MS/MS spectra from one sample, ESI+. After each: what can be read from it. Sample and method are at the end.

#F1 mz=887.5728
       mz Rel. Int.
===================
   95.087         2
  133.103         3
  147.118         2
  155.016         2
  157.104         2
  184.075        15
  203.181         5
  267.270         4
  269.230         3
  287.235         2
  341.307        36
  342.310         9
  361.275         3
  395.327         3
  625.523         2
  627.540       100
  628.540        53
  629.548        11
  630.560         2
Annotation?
Ion C47H84O13P+, likely [M+H]+ of C47H83O13P; structure open. Likely class: Glycerophospholipids. (p = 0.99). Eluted at 564 s.
Peaks: 627.540 = C41H71O4+; 341.307 = C21H41O3+; 267.270 = C18H35O+; 203.181 = C15H23+

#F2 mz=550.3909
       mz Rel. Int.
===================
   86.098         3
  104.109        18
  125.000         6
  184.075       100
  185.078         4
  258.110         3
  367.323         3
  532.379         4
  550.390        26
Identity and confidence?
Fragments are those of a lysophosphatidylcholine. Mass fits LPC 20:1, C28H56NO7P, as [M+H]+. Eluted at 468 s.
Peaks: 550.390 = C28H57NO7P+ precursor; 532.379 = C28H55NO6P+ (H2O lost); 184.075 = C5H15NO4P+; 125.000 = C2H6O4P+; 104.109 = C5H14NO+

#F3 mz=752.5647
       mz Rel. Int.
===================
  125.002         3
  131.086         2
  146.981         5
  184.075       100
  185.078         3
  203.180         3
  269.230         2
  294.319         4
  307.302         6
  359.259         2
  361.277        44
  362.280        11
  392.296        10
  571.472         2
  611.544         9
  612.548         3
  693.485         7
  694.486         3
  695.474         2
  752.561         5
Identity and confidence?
The ion is C43H79NO7P+. Likely class: Glycerophospholipids. (p = 0.98). Eluted at 540 s.
Peaks: 752.561 = C43H79NO7P+ precursor; 693.485 = C40H70O7P+ (C3H9N lost); 611.544 = C41H71O3+; 361.277 = C23H37O3+; 307.302 = C21H39O+; 294.319 = C20H40N+; 184.075 = C5H15NO4P+

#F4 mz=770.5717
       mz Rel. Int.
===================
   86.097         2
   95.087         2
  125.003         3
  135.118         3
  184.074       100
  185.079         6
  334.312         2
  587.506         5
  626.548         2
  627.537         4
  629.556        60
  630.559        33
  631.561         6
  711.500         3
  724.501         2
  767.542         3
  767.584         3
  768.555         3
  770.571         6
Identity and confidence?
The ion is C43H81NO8P+. Likely class: Glycerophospholipids. (p = 1.00). Eluted at 545 s.
Peaks: 770.571 = C43H81NO8P+ precursor; 630.559 = C37H77NO4P+; 629.556 = C41H73O4+; 184.074 = C5H15NO4P+

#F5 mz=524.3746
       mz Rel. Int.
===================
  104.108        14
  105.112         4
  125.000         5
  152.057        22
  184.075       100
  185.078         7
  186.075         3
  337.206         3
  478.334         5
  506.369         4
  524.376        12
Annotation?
LPC 18:0, C26H54NO7P, [M+H]+; lysophosphatidylcholine by its class-specific fragments. Eluted at 463 s.
Peaks: 524.376 = C26H55NO7P+ precursor; 506.369 = C26H53NO6P+ (H2O lost); 478.334 = C24H49NO6P+ (C2H6O lost); 125.000 = C2H6O4P+; 104.108 = C5H14NO+

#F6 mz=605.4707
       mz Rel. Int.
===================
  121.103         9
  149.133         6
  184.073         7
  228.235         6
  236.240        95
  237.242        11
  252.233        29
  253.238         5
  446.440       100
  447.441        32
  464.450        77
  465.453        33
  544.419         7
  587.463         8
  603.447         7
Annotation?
The ion is C32H66N2O6P+. Likely class: Organic phosphoric acids and derivatives. (p = 0.99). Eluted at 531 s.
Peaks: 587.463 = C32H64N2O5P+ (H2O lost); 544.419 = C30H59NO5P+ (C2H7NO lost); 464.450 = C30H58NO2+; 446.440 = C30H56NO+; 252.233 = C16H30NO+; 236.240 = C16H30N+; 228.235 = C14H30NO+; 184.073 = C5H15NO4P+; 149.133 = C11H17+; 121.103 = C9H13+

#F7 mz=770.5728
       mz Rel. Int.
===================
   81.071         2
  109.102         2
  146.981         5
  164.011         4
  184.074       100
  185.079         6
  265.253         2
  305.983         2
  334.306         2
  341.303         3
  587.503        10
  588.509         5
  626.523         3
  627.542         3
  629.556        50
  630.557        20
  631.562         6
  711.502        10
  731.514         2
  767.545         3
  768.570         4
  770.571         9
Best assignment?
The ion is C43H81NO8P+. Likely class: Glycerophospholipids. (p = 1.00). Eluted at 541 s.
Peaks: 711.502 = C40H72O8P+ (C3H9N lost); 629.556 = C41H73O4+; 184.074 = C5H15NO4P+

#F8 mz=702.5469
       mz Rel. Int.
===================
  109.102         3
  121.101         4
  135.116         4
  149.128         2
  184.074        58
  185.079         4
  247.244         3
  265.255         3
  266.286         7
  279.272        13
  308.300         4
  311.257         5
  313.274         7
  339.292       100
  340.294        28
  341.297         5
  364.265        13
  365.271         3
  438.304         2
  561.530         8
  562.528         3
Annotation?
The ion is C39H77NO7P+. Likely class: Glycerophospholipids. (p = 1.00). Eluted at 584 s.
Peaks: 561.530 = C37H69O3+; 339.292 = C21H39O3+; 313.274 = C19H37O3+; 311.257 = C19H35O3+; 279.272 = C19H35O+; 266.286 = C18H36N+; 184.074 = C5H15NO4P+

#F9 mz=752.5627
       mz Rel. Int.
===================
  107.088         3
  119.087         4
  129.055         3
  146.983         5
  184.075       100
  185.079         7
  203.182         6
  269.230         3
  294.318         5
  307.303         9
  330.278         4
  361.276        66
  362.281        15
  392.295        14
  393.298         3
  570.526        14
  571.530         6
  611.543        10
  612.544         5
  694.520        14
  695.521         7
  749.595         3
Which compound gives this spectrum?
The ion is C43H79NO7P+. Likely class: Glycerophospholipids. (p = 0.98). Eluted at 574 s.
Peaks: 694.520 = C40H73NO6P+ (C3H6O lost); 611.543 = C41H71O3+; 361.276 = C23H37O3+; 307.303 = C21H39O+; 294.318 = C20H40N+; 203.182 = C15H23+; 184.075 = C5H15NO4P+

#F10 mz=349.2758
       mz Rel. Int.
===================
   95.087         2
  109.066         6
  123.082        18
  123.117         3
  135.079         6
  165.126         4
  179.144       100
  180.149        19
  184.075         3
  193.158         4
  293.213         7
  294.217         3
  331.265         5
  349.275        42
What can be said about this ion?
The ion is C22H37O3+. (p = 1.00). Eluted at 463 s.
Peaks: 349.275 = C22H37O3+ precursor; 331.265 = C22H35O2+ (H2O lost); 293.213 = C18H29O3+ (C4H8 lost); 179.144 = C12H19O+; 123.082 = C8H11O+; 109.066 = C7H9O+

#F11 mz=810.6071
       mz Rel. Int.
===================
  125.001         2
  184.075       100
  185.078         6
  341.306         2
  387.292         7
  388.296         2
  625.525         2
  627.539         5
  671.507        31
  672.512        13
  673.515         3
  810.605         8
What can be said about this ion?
Level 3: PC 38:4 | C46H84NO8P | [M+H]+. Only the total of carbons and double bonds is known. Eluted at 596 s.
Peaks: 810.605 = C46H85NO8P+ precursor; 671.507 = C38H72O7P+; 627.539 = C41H71O4+; 387.292 = C25H39O3+; 184.075 = C5H15NO4P+

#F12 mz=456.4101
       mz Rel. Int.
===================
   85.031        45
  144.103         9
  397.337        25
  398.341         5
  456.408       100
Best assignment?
The ion is C27H54NO4+. Likely class: Fatty Acyls. (p = 1.00). Eluted at 521 s.
Peaks: 456.408 = C27H54NO4+ precursor; 397.337 = C24H45O4+ (C3H9N lost); 144.103 = C7H14NO2+; 85.031 = C4H5O2+

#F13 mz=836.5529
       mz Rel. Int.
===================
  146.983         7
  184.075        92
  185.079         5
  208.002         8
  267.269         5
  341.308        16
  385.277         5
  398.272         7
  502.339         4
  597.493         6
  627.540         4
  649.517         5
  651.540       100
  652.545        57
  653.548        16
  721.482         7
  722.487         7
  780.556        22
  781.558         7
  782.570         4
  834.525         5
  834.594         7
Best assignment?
Ion C46H79NO10P+, likely [M+H]+ of C46H78NO10P; structure open. Likely class: Glycerophospholipids. (p = 0.95). Eluted at 498 s.
Peaks: 780.556 = C44H79NO8P+ (C2O2 lost); 721.482 = C41H70O8P+; 627.540 = C41H71O4+; 341.308 = C21H41O3+; 267.269 = C18H35O+; 208.002 = C5H7NO6P+; 184.075 = C5H15NO4P+

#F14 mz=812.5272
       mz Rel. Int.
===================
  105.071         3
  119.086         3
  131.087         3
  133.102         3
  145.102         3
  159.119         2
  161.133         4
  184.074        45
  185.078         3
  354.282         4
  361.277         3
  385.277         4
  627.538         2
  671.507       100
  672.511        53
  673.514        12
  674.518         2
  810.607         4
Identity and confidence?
The ion is C47H75NO8P+. Likely class: Glycerophospholipids. (p = 0.99). Eluted at 600 s.
Peaks: 671.507 = C45H67O4+; 184.074 = C5H15NO4P+; 161.133 = C12H17+

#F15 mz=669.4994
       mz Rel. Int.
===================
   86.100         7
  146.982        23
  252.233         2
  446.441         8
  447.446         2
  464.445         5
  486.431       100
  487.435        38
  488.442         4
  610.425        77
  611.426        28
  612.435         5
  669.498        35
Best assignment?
Ion C35H71N2NaO6P+, likely [M+Na]+ of C35H71N2O6P; structure open. Likely class: Sphingolipids. (p = 0.97). Eluted at 539 s.
Peaks: 669.498 = C35H71N2NaO6P+ precursor; 612.435 = C32H64NNaO6P+ (C3H7N lost); 610.425 = C32H62NNaO6P+ (C3H9N lost)

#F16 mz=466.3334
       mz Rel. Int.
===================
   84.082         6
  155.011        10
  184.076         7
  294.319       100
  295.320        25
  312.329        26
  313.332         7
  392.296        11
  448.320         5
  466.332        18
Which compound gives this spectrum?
Ion C23H49NO6P+, likely [M+H]+ of C23H48NO6P; structure open. Likely class: Glycerophospholipids. (p = 0.98). Eluted at 468 s.
Peaks: 466.332 = C23H49NO6P+ precursor; 448.320 = C23H47NO5P+ (H2O lost); 392.296 = C20H43NO4P+ (C3H6O2 lost); 312.329 = C20H42NO+; 294.319 = C20H40N+; 155.011 = C3H8O5P+; 84.082 = C5H10N+
Ranked candidates for C23H48NO6P [M+H]+: 0.09 CCCCCCCCC=CCCCCCCCCNCCOP(=O)(O)OCC(O)CO (in silico); 0.91 something else

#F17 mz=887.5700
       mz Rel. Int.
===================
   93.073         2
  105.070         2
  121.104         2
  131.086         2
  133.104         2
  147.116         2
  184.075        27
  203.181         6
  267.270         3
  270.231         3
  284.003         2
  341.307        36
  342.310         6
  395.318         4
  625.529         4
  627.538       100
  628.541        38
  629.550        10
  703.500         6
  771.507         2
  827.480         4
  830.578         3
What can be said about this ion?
Ion C47H84O13P+, likely [M+H]+ of C47H83O13P; structure open. Likely class: Glycerophospholipids. (p = 0.97). Eluted at 552 s.
Peaks: 341.307 = C21H41O3+; 203.181 = C15H23+

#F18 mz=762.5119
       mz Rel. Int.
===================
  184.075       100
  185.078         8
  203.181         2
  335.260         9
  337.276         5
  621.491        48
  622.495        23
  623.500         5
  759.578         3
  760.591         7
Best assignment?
The ion is C43H73NO8P+. Likely class: Glycerophospholipids. (p = 0.98). Eluted at 601 s.
Peaks: 621.491 = C41H65O4+; 337.276 = C21H37O3+; 335.260 = C21H35O3+; 184.075 = C5H15NO4P+

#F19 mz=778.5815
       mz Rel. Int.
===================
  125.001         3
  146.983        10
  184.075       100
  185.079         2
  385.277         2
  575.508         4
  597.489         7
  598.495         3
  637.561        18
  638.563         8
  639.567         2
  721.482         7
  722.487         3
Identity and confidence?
The ion is C45H81NO7P+. Likely class: Glycerophospholipids. (p = 0.91). Eluted at 551 s.
Peaks: 637.561 = C43H73O3+; 575.508 = C37H67O4+

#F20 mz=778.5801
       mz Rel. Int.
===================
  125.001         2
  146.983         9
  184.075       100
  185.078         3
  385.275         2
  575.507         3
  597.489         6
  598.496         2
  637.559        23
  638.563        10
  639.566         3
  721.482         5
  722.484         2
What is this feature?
The ion is C45H81NO7P+. Likely class: Glycerophospholipids. (p = 0.91). Eluted at 561 s.
Peaks: 637.559 = C43H73O3+; 184.075 = C5H15NO4P+

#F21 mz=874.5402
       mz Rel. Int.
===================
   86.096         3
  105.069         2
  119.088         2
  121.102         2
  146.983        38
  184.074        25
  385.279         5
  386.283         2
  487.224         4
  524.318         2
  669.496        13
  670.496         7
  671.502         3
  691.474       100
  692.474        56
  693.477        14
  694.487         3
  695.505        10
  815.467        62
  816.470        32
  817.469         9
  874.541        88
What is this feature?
Lipid PC 42:11 (C50H78NO8P, [M+Na]+); chains and positions are not fixed. (p = 0.97). Eluted at 601 s.
Peaks: 874.541 = C50H78NNaO8P+ precursor; 816.470 = C46H68NNaO8P+ (C4H10 lost); 815.467 = C47H69NaO8P+ (C3H9N lost); 146.983 = C2H5NaO4P+

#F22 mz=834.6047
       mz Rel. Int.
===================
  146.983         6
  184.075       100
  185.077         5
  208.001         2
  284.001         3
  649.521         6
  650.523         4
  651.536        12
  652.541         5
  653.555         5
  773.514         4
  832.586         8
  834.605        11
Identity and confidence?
Lipid PC 40:6 (C48H84NO8P, [M+H]+); chains and positions are not fixed. (p = 0.94). Eluted at 578 s.
Peaks: 834.605 = C48H85NO8P+ precursor; 184.075 = C5H15NO4P+

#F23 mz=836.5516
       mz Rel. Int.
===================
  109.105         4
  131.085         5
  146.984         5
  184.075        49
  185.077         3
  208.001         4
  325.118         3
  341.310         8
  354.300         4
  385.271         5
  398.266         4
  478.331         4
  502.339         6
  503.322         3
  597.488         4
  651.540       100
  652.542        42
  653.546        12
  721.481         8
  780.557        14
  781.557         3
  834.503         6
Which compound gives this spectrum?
Ion C46H79NO10P+, likely [M+H]+ of C46H78NO10P; structure open. Likely class: Glycerophospholipids. (p = 0.95). Eluted at 467 s.
Peaks: 780.557 = C44H79NO8P+ (C2O2 lost); 354.300 = C21H40NO3+; 341.310 = C21H41O3+; 208.001 = C5H7NO6P+; 184.075 = C5H15NO4P+; 146.984 = C4H4O4P+; 131.085 = C10H11+

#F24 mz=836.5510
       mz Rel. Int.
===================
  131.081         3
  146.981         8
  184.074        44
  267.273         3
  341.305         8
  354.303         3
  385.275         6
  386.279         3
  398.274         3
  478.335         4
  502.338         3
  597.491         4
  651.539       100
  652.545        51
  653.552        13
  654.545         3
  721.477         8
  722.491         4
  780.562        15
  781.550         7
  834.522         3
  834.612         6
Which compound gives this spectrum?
Ion C46H79NO10P+, likely [M+H]+ of C46H78NO10P; structure open. Likely class: Glycerophospholipids. (p = 0.95). Eluted at 470 s.
Peaks: 781.550 = C44H78O9P+ (C2HNO lost); 341.305 = C21H41O3+; 184.074 = C5H15NO4P+

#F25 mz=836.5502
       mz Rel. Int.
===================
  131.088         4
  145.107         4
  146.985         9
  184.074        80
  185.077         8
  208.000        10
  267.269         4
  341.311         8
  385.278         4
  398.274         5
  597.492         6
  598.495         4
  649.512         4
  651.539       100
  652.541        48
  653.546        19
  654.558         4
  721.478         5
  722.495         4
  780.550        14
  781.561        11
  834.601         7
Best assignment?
Ion C46H79NO10P+, likely [M+H]+ of C46H78NO10P; structure open. Likely class: Glycerophospholipids. (p = 0.95). Eluted at 488 s.
Peaks: 780.550 = C44H79NO8P+ (C2O2 lost); 267.269 = C18H35O+; 208.000 = C5H7NO6P+; 184.074 = C5H15NO4P+; 146.985 = C4H4O4P+

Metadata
Source given for the study: food metagenome
Instrument: maXis
Preparation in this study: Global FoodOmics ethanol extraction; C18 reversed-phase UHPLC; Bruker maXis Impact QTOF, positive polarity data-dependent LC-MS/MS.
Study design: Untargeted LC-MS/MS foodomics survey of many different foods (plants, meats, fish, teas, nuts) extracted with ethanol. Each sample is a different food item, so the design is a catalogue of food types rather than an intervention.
Material: utaka (fish)
Food type: Fish_NS_as_to_type_raw
Setting: food
Method: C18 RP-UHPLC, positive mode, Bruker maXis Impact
Extract: ethanol
Dataset: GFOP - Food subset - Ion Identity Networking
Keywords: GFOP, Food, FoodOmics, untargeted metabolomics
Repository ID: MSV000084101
